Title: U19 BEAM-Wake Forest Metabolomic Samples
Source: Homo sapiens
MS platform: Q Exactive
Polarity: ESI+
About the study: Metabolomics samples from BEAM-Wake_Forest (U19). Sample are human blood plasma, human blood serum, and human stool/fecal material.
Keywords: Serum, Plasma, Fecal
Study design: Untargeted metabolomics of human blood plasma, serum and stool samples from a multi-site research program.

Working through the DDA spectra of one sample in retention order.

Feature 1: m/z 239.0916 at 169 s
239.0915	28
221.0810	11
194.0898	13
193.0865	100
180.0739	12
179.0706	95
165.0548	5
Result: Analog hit: 3-hydroxy-4,6-nonadienoic acid | CCC=CC=CC(O)CC(=O)O | [M+H-H2O]+ | delta +86.0004 | +C3H2O3. Ion formula C12H15O5+. The formula is firmer than the structure.

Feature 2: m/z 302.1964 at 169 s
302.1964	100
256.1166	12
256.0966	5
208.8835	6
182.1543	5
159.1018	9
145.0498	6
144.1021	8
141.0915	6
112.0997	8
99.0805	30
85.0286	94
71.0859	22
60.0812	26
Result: [M+H]+ of CAR 8:1;O, C15H27NO5 (rule-based lipid annotation).

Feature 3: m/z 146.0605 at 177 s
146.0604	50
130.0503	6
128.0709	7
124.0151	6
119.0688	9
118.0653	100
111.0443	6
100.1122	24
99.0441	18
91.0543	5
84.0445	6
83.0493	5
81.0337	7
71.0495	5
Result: Ion formula C9H8NO+; adduct and structure open. Confidence 0.90.

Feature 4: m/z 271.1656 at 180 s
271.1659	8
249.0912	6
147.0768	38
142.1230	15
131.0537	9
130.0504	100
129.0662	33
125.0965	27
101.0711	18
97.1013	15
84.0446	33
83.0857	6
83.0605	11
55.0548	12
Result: Likely formula C13H22N2O4 ([M+H]+, ion C13H23N2O4+). Confidence 0.90.

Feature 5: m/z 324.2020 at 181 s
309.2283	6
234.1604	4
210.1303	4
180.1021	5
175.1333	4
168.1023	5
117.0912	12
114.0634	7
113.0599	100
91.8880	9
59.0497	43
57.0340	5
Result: Likely formula C14H26O7 ([M+NH4]+, ion C14H30NO7+). Confidence 0.95.

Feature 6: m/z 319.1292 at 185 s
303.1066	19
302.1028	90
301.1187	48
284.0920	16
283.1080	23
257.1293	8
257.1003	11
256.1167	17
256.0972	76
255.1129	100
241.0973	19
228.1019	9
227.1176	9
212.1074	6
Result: Likely formula C16H18N2O5 ([M+H]+, ion C16H19N2O5+). Confidence 0.89.
Ranked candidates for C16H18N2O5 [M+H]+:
  C=CC1=C(C)C(=O)NC1=CC1(O)NC(=O)C(CCC(=O)O)=C1C (16%)
  C=CC1=C(C)C(=O)NC1(O)C=C1NC(=O)C(CCC(=O)O)=C1C (15%)
  C=CC1=C(C)C(O)(C=C2NC(=O)C(CCC(=O)O)=C2C)NC1=O (12%)
  C=CC1=C(C)C(=CC2(O)NC(=O)C(CCC(=O)O)=C2C)NC1=O (12%)
  something else (45%)

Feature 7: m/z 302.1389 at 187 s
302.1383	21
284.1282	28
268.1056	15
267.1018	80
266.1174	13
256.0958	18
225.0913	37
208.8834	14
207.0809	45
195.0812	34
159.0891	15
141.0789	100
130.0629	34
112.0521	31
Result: Likely formula C17H19NO4 ([M+H]+, ion C17H20NO4+). Confidence 0.90.

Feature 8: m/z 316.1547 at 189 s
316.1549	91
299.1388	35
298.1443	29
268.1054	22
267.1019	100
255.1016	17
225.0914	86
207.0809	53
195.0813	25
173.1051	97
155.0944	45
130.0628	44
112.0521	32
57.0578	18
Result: Ion formula C18H22NO4+; adduct and structure open. Confidence 0.99.

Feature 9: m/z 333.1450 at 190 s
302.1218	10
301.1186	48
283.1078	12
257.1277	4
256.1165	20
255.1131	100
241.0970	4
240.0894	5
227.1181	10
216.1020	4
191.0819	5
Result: Likely formula C17H20N2O5 ([M+H]+, ion C17H21N2O5+). Confidence 0.94.

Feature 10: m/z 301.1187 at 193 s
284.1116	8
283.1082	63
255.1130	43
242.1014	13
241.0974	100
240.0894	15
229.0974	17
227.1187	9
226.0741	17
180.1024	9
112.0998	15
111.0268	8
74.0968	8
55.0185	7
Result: Ion formula C16H17N2O4+; adduct and structure open. Confidence 1.00.

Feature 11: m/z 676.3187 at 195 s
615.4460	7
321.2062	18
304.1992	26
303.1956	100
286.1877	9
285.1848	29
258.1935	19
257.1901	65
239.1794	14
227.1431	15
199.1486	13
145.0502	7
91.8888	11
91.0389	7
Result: Likely formula C31H46O15 ([M+NH4]+, ion C31H50NO15+). Confidence 0.96.

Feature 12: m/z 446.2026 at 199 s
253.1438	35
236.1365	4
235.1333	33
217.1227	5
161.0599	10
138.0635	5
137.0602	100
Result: Likely formula C20H28O10 ([M+NH4]+, ion C20H32NO10+). Confidence 0.99.

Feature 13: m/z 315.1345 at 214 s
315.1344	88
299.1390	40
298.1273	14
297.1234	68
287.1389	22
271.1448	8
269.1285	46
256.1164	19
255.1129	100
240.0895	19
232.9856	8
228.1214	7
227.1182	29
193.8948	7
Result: Likely formula C17H18N2O4 ([M+H]+, ion C17H19N2O4+). Confidence 0.95.

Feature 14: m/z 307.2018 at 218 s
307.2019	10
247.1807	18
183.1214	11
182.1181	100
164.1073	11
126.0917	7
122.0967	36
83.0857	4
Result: Tentative composition C17H27N2O3+. Confidence 0.51.

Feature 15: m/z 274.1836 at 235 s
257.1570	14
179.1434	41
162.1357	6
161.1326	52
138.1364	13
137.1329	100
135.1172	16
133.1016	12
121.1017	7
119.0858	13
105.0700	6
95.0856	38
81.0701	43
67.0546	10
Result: Ion formula C14H28NO2S+; adduct and structure open. Confidence 0.96.

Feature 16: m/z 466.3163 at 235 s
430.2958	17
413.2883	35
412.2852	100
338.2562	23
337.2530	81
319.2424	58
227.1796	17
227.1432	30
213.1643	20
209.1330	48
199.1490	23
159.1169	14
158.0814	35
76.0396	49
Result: C26H43NO6, seen as [M+H]+. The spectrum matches glycocholic acid, CC(CCC(=O)NCC(=O)O)C1CCC2C3C(O)CC4CC(O)CCC4(C)C3CC(O)C12C (MSI level 2). Isomers are not excluded. (Steroids and steroid derivatives)

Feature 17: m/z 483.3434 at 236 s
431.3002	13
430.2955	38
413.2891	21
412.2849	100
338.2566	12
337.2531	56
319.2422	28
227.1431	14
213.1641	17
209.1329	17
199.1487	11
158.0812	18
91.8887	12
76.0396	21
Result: C26H43NO6, [M+NH4]+: glycocholic acid or an isomer (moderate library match). C12(C)C(O)CC3C(C(O)CC4CC(O)CCC43C)C1CCC2C(C)CCC(=O)NCC(=O)O

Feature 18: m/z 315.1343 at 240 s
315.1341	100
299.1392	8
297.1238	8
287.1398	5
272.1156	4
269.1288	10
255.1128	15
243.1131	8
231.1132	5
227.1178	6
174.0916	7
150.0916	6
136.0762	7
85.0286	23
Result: Likely formula C17H18N2O4 ([M+H]+, ion C17H19N2O4+). Confidence 0.81.

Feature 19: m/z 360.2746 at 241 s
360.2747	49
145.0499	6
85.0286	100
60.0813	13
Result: Fragments are those of a acylcarnitine. Mass fits CAR 12:0;O, C19H37NO5, as [M+H]+. Only the carbons, unsaturation and extra oxygens of the chain are known.

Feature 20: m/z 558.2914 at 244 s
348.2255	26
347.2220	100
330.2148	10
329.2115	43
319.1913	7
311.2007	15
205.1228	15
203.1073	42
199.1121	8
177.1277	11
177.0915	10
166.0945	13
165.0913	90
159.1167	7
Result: Likely formula C27H40O11 ([M+NH4]+, ion C27H44NO11+). Confidence 0.98.

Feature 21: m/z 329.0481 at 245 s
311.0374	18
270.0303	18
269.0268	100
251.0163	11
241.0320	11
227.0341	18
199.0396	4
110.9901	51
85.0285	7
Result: Tentative composition C17H13O5S+. Confidence 0.53.

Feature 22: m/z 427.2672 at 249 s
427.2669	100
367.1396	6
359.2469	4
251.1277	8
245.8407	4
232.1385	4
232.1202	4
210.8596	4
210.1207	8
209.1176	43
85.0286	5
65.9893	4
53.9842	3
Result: Likely formula C21H40O7 ([M+Na]+, ion C21H40NaO7+). Likely class: Fatty Acyls. Another ion of the same compound would help confirm this. Confidence 0.91.

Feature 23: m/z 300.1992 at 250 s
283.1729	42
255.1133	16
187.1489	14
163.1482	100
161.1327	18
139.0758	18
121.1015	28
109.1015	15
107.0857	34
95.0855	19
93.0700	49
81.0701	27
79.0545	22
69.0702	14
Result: Ion formula C16H30NO2S+; adduct and structure open. Confidence 0.93.

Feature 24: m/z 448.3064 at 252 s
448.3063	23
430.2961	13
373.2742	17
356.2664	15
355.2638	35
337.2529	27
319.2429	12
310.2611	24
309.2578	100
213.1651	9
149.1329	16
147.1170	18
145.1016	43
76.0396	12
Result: Ion formula C26H42NO5+; adduct and structure open. Likely class: Steroids and steroid derivatives. Confidence 1.00.

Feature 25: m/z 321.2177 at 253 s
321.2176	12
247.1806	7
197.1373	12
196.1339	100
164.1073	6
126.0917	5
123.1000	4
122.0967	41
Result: Likely formula C18H28N2O3 ([M+H]+, ion C18H29N2O3+). Confidence 0.86.

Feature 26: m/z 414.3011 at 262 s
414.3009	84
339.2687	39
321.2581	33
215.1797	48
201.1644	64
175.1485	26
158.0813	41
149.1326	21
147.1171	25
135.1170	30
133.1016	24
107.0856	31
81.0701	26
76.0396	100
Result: Ion formula C26H40NO3+; adduct and structure open. Likely class: Steroids and steroid derivatives. May be an in-source fragment. Confidence 1.00.

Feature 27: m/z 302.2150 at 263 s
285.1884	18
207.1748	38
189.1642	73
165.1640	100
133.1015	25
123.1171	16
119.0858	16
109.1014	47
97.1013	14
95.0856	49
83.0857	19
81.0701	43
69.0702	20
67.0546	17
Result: Tentative composition C16H32NO2S+. Confidence 0.81.

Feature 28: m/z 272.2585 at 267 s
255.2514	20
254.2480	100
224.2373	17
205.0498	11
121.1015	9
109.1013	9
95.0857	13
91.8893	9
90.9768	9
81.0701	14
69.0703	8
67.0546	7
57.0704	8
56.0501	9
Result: Likely formula C16H33NO2 ([M+H]+, ion C16H34NO2+). Confidence 0.82.

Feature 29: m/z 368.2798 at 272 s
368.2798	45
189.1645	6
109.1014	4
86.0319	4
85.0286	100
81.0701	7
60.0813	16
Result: Ion formula C21H38NO4+; adduct and structure open. Likely class: Fatty Acyls. Confidence 1.00.

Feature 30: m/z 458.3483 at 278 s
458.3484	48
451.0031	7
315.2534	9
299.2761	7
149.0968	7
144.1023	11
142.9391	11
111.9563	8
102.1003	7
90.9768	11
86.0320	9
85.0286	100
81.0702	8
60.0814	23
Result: acylcarnitine; CAR 18:1;O2; C25H47NO6; [M+H]+.

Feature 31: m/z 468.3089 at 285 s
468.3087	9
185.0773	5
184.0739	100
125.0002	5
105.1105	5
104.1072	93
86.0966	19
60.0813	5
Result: Level 3: LPC 14:0 | C22H46NO7P | [M+H]+. Branching and the place of the chain on the backbone are not determined.

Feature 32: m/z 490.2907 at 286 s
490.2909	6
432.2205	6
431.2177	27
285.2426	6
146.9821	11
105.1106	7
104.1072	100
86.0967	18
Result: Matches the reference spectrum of LPC 14:0: C22H46NO7P, ion [M+Na]+. Branching and the place of the chain on the backbone are not determined.

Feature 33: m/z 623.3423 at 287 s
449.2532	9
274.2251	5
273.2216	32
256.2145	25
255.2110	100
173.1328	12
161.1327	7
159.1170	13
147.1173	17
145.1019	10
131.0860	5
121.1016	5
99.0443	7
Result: Likely formula C33H50O11 ([M+H]+, ion C33H51O11+). Likely class: Steroids and steroid derivatives. Confidence 0.94.
Ranked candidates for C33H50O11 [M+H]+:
  CC1C2C(CC3C4CCC5CC(OC6OC(C(=O)O)C(O)C(O)C6O)CCC5(C)C4CCC32C)OC12CCC(C(=O)O)CO2 (in silico) (14%)
  something else (86%)
